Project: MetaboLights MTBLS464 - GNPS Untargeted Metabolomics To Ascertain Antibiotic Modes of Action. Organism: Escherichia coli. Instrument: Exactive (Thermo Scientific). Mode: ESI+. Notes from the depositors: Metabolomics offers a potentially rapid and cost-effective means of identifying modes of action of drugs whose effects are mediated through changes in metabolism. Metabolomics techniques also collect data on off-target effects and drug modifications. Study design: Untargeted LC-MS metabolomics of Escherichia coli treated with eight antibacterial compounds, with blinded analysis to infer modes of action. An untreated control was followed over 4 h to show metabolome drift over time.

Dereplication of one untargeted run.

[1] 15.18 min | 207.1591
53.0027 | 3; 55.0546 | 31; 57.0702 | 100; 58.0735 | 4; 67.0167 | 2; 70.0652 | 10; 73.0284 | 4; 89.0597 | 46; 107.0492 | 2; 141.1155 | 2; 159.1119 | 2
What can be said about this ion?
Best formula C10H22O4 as [M+H]+; not identified further.
Peaks: 55.0546: C4H7+ loss of C6H16O4; 57.0702: C4H9+ loss of C6H14O4; 89.0597: C4H9O2+ loss of C6H14O2

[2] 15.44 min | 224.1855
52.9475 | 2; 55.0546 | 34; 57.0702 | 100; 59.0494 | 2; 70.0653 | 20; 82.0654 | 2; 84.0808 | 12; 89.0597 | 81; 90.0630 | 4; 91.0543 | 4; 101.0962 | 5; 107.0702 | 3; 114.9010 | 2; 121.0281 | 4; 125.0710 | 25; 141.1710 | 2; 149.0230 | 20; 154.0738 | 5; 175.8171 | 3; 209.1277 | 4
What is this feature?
Ion formula C10H26NO4+; adduct and structure open. Class: Organooxygen compounds. (p = 0.99).
Peaks: 55.0546: C4H7+ loss of C6H19NO4; 57.0702: C4H9+ loss of C6H17NO4; 89.0597: C4H9O2+ loss of C6H17NO2; 101.0962: C6H13O+ loss of C4H13NO3

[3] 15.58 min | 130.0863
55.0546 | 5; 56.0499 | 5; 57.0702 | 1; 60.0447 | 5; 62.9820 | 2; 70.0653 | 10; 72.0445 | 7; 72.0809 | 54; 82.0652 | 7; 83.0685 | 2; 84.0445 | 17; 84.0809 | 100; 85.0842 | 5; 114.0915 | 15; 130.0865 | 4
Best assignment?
Likely formula C6H11NO2 ([M+H]+, ion C6H12NO2+). Class: Carboxylic acids and derivatives. (p = 0.96).
Peaks: 55.0546: C4H7+ loss of C2H5NO2; 56.0499: C3H6N+ loss of C3H6O2; 60.0447: C2H6NO+ loss of C4H6O; 70.0653: C4H8N+ loss of C2H4O2; 72.0445: C3H6NO+ loss of C3H6O; 72.0809: C4H10N+ loss of C2H2O2; 82.0652: C5H8N+ loss of CH4O2; 84.0445: C4H6NO+ loss of C2H6O; 84.0809: C5H10N+ loss of CH2O2; 130.0865: precursor
Possible structures for C6H11NO2 [M+H]+ (probability): Pipecolic acid, O=C(O)C1CCCCN1: 0.17; 2-iminohexanoic acid, CCCCC(=N)C(=O)O: 0.04; not listed: 0.79
